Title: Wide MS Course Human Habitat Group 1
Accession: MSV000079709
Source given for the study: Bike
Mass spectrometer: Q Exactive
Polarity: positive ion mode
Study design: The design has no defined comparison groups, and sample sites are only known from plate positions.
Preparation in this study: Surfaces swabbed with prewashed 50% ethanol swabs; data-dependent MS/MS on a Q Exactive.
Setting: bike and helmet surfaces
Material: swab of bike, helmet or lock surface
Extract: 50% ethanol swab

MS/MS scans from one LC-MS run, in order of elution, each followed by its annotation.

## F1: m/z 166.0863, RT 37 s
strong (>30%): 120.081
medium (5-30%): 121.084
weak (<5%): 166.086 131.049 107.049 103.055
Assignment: The ion is C9H12NO2+. Class: Carboxylic acids and derivatives.
Annotated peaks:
120.081 = C8H10N+ loss of CH2O2
166.086 = precursor

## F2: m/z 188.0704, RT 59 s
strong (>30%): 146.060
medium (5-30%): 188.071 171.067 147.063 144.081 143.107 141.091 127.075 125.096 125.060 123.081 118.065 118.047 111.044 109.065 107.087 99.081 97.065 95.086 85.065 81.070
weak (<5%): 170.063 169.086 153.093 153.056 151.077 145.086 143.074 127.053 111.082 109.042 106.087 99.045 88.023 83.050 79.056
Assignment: The ion is C11H10NO2+.
Annotated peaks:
83.050 = C5H7O+
99.045 = C5H7O2+ loss of C6H3N
111.044 = C6H7O2+ loss of C5H3N
118.065 = C8H8N+ loss of C3H2O2
144.081 = C10H10N+ loss of CO2
146.060 = C9H8NO+ loss of C2H2O
188.071 = precursor

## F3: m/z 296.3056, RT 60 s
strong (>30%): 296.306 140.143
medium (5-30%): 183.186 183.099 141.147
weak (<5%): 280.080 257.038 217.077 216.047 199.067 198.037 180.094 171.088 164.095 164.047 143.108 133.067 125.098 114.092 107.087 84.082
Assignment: The ion is C18H38N3+.
Annotated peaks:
140.143 = C9H18N+
183.186 = C11H23N2+
296.306 = precursor

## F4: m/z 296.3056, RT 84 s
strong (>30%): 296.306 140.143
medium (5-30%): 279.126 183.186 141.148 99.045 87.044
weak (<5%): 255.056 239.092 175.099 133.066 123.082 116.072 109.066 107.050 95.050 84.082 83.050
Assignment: The ion is C18H38N3+.
Annotated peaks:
140.143 = C9H18N+
183.186 = C11H23N2+
296.306 = precursor

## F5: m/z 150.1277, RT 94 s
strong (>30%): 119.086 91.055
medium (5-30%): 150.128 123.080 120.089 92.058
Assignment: The ion is C10H16N+. Class: Benzene and substituted derivatives.
Annotated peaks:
91.055 = C7H7+ loss of C3H9N
119.086 = C9H11+ loss of CH5N
150.128 = precursor

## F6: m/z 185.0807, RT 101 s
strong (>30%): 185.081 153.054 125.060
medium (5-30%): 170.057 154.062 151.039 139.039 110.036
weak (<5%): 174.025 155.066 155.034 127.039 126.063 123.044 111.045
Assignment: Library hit: 3,4,5-Trimethoxyphenol; C9H12O4; [M+H]+; COc1cc(O)cc(OC)c1OC. Compound class: Benzenoids > Phenols.
Annotated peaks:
111.045 = C6H7O2+ loss of C3H6O2
123.044 = C7H7O2+ loss of C2H6O2
125.060 = C7H9O2+ loss of C2H4O2
127.039 = C6H7O3+ loss of C3H6O
139.039 = C7H7O3+ loss of C2H6O
153.054 = C8H9O3+ loss of CH4O
154.062 = C8H10O3+•
155.034 = C7H7O4+ loss of C2H6
185.081 = precursor

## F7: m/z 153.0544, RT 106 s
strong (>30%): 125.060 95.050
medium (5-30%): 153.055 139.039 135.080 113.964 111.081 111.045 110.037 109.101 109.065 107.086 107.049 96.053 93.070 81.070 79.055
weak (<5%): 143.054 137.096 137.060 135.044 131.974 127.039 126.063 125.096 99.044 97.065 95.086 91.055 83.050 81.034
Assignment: The ion is C8H9O3+. Possibly formed in the source.
Annotated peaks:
79.055 = C6H7+ loss of C2H2O3
81.034 = C5H5O+ loss of C3H4O2
81.070 = C6H9+ loss of C2O3
95.050 = C6H7O+ loss of C2H2O2
97.065 = C6H9O+ loss of C2O2
107.049 = C7H7O+ loss of CH2O2
109.065 = C7H9O+ loss of CO2
111.045 = C6H7O2+ loss of C2H2O
125.060 = C7H9O2+ loss of CO
135.044 = C8H7O2+ loss of H2O
139.039 = C7H7O3+ loss of CH2
153.055 = precursor

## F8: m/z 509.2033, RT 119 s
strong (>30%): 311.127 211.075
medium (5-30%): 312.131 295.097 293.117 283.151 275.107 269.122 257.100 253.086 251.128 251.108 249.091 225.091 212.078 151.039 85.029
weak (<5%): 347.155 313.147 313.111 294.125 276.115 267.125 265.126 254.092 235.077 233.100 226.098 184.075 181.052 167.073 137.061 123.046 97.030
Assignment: Ion C25H33O11+, likely [M+H]+ of C25H32O11; structure open.
Annotated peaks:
85.029 = C4H5O2+
151.039 = C8H7O3+
211.075 = C14H11O2+
225.091 = C15H13O2+
249.091 = C17H13O2+
251.108 = C17H15O2+
251.128 = C14H19O4+
253.086 = C16H13O3+
275.107 = C19H15O2+
311.127 = C19H19O4+

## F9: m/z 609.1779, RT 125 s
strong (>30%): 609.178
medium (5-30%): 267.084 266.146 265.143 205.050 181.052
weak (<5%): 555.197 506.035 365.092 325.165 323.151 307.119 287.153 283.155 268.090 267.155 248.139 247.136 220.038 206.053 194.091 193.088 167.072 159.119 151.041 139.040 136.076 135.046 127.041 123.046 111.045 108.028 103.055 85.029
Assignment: Ion C26H34NaO15+, likely [M+Na]+ of C26H34O15; structure open. Class: Tannins.
Annotated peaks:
85.029 = C4H5O2+
139.040 = C7H7O3+
205.050 = C11H9O4+
265.143 = C15H21O4+
267.084 = C11H16NaO6+
283.155 = C15H23O5+
325.165 = C17H25O6+
365.092 = C10H21O14+
609.178 = precursor
Candidates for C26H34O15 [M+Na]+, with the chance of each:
COc1cc(C(=O)OCC2OC(OC(CO)C(O)c3cc(OC)c(O)c(OC)c3)C(O)C(O)C2O)cc(OC)c1O: 31%
COc1cc(C(=O)OCC2OC(Oc3c(OC)cc(C(O)C(O)CO)cc3OC)C(O)C(O)C2O)cc(OC)c1O (in silico): 11%
not listed: 58%

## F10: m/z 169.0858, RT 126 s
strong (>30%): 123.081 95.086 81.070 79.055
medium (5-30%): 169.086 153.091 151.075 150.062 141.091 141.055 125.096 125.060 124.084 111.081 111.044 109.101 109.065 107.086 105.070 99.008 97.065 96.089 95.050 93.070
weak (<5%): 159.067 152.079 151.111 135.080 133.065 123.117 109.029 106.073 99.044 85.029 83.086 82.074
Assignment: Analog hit: Terrein | CCCC1CC(=O)C(=O)C1=O | [M+H]+ | delta +14.0157 | +CH2. Ion C9H13O3+, neutral C9H12O3. The formula is firmer than the structure.
Annotated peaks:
79.055 = C6H7+ loss of C3H6O3
81.070 = C6H9+ loss of C3H4O3
85.029 = C4H5O2+ loss of C5H8O
93.070 = C7H9+ loss of C2H4O3
95.050 = C6H7O+ loss of C3H6O2
95.086 = C7H11+ loss of C2H2O3
97.065 = C6H9O+ loss of C3H4O2
99.008 = C4H3O3+ loss of C5H10
99.044 = C5H7O2+ loss of C4H6O
105.070 = C8H9+ loss of CH2O2 + H2O
107.086 = C8H11+ loss of CH2O3
109.029 = C6H5O2+ loss of C3H8O
109.065 = C7H9O+ loss of C2H4O2
111.044 = C6H7O2+ loss of C3H6O
111.081 = C7H11O+ loss of C2H2O2
125.060 = C7H9O2+ loss of C2H4O
133.065 = C9H9O+ loss of 2 H2O
141.091 = C8H13O2+ loss of CO
151.075 = C9H11O2+ loss of H2O
169.086 = precursor

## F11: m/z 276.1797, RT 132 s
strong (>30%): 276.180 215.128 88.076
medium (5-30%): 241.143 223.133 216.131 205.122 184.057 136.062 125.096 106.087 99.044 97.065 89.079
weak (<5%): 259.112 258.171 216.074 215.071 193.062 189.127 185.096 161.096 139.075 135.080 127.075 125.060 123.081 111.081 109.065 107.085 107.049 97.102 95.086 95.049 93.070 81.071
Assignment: Ion C13H26NO5+, likely [M+H]+ of C13H25NO5; structure open.
Annotated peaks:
88.076 = C4H10NO+
95.049 = C6H7O+
95.086 = C7H11+
97.065 = C6H9O+
97.102 = C7H13+
99.044 = C5H7O2+
106.087 = C4H12NO2+
107.085 = C8H11+
109.065 = C7H9O+
111.081 = C7H11O+
205.122 = C13H17O2+ loss of H9NO3
215.128 = C11H19O4+ loss of C2H7NO
223.133 = C13H19O3+ loss of 2 H2O + NH3
241.143 = C13H21O4+ loss of H2O + NH3
276.180 = precursor
Candidates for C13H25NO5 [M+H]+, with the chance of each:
O=C(O)CCCCCCCC(=O)OCCNCCO (in silico): 20%
not listed: 80%

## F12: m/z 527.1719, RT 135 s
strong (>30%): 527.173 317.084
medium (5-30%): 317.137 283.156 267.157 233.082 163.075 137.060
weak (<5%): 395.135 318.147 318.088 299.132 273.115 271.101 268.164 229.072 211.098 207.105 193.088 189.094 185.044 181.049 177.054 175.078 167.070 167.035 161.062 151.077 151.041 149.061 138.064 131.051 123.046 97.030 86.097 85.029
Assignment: Ion C22H32NaO13+, likely [M+Na]+ of C22H32O13; structure open.
Annotated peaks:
137.060 = C8H9O2+
163.075 = C10H11O2+
167.070 = C9H11O3+
181.049 = C9H9O4+
233.082 = C13H13O4+
267.157 = C13H24NaO4+
317.084 = C11H18NaO9+
395.135 = C19H23O9+
527.173 = precursor
Candidates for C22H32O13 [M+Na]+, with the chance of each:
COc1cc(C=CCO)cc(OC)c1OC1OC(COC2OCC(O)(CO)C2O)C(O)C(O)C1O: 17%
not listed: 83%

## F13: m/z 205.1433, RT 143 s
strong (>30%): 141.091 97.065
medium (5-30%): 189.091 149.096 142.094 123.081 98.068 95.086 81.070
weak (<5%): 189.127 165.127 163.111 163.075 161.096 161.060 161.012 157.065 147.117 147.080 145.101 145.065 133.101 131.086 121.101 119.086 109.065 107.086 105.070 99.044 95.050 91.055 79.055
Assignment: Ion C10H21O4+, likely [M+H]+ of C10H20O4; structure open.
Annotated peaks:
81.070 = C6H9+
95.086 = C7H11+
97.065 = C6H9O+
107.086 = C8H11+ loss of C2H10O4
141.091 = C8H13O2+ loss of C2H8O2

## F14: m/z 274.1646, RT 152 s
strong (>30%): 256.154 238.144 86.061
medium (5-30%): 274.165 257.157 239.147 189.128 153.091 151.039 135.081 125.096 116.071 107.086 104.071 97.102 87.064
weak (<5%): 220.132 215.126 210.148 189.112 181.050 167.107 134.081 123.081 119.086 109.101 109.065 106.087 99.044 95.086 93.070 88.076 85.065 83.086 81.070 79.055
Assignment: Ion C13H24NO5+, likely [M+H]+ of C13H23NO5; structure open.
Annotated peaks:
86.061 = C4H8NO+
97.102 = C7H13+
99.044 = C5H7O2+
104.071 = C4H10NO2+
107.086 = C8H11+
116.071 = C5H10NO2+
167.107 = C10H15O2+
210.148 = C12H20NO2+ loss of CH2O2 + H2O
238.144 = C13H20NO3+ loss of 2 H2O
256.154 = C13H22NO4+ loss of H2O
274.165 = precursor
Candidates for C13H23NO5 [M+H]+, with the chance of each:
9-(3-carboxypropylamino)-9-oxononanoic acid, O=C(O)CCCCCCCC(=O)NCCCC(=O)O (in silico): 21%
not listed: 79%

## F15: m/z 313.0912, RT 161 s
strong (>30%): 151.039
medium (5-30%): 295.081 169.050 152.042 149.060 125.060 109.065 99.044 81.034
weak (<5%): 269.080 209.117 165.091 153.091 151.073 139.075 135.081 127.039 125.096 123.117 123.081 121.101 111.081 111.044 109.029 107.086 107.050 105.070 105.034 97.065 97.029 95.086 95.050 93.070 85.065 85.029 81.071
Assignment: The ion is C14H17O8+.
Annotated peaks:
81.034 = C5H5O+
85.029 = C4H5O2+
95.050 = C6H7O+
99.044 = C5H7O2+
109.029 = C6H5O2+
109.065 = C7H9O+
111.044 = C6H7O2+
125.060 = C7H9O2+
149.060 = C9H9O2+
151.039 = C8H7O3+
169.050 = C8H9O4+
295.081 = C14H15O7+ loss of H2O

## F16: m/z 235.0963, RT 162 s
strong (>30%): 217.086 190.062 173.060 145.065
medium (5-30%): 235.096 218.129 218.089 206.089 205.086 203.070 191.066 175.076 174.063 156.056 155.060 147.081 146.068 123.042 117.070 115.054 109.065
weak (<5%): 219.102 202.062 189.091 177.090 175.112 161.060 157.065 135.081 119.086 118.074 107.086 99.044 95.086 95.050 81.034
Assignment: The ion is C13H15O4+.
Annotated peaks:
95.050 = C6H7O+
109.065 = C7H9O+
115.054 = C9H7+
117.070 = C9H9+
145.065 = C10H9O+ loss of C3H6O3
147.081 = C10H11O+ loss of C3H4O3
157.065 = C11H9O+ loss of C2H6O3
161.060 = C10H9O2+ loss of C3H6O2
173.060 = C11H9O2+ loss of C2H6O2
175.076 = C11H11O2+ loss of C2H4O2
190.062 = C11H10O3+•
203.070 = C12H11O3+ loss of CH4O
205.086 = C12H13O3+ loss of CH2O
217.086 = C13H13O3+ loss of H2O
235.096 = precursor

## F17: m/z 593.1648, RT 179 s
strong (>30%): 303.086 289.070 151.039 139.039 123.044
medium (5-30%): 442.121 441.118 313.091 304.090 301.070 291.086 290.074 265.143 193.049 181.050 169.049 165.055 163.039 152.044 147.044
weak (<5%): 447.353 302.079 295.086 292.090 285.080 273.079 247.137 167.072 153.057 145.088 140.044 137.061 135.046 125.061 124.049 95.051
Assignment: Ion C31H29O12+, likely [M+H]+ of C31H28O12; structure open. Class: Flavonoids.
Annotated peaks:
123.044 = C7H7O2+
139.039 = C7H7O3+
147.044 = C9H7O2+
151.039 = C8H7O3+
163.039 = C9H7O3+
165.055 = C9H9O3+
169.049 = C8H9O4+
181.050 = C9H9O4+
193.049 = C10H9O4+
265.143 = C15H21O4+
289.070 = C15H13O6+
291.086 = C15H15O6+
301.070 = C16H13O6+
303.086 = C16H15O6+
313.091 = C14H17O8+
441.118 = C23H21O9+
Candidates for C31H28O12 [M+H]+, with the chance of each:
8,8'-Methylenebiscatechin, Oc1ccc(C2Oc3c(Cc4c(O)cc(O)c5c4OC(c4ccc(O)c(O)c4)C(O)C5)c(O)cc(O)c3CC2O)cc1O: 10%
Oc1ccc(C2Oc3cc(O)c(Cc4c(O)cc(O)c5c4OC(c4ccc(O)c(O)c4)C(O)C5)c(O)c3CC2O)cc1O: 9%
Oc1ccc(C2Oc3cc(O)c(Cc4c(O)cc5c(c4O)CC(O)C(c4ccc(O)c(O)c4)O5)c(O)c3CC2O)cc1O: 8%
not listed: 73%

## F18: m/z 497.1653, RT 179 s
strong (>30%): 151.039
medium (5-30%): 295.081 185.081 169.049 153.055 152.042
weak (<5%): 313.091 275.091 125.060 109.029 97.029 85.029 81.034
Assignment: The ion is C23H29O12+. Class: Tannins.
Annotated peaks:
125.060 = C7H9O2+
151.039 = C8H7O3+
153.055 = C8H9O3+
169.049 = C8H9O4+
185.081 = C9H13O4+
295.081 = C14H15O7+
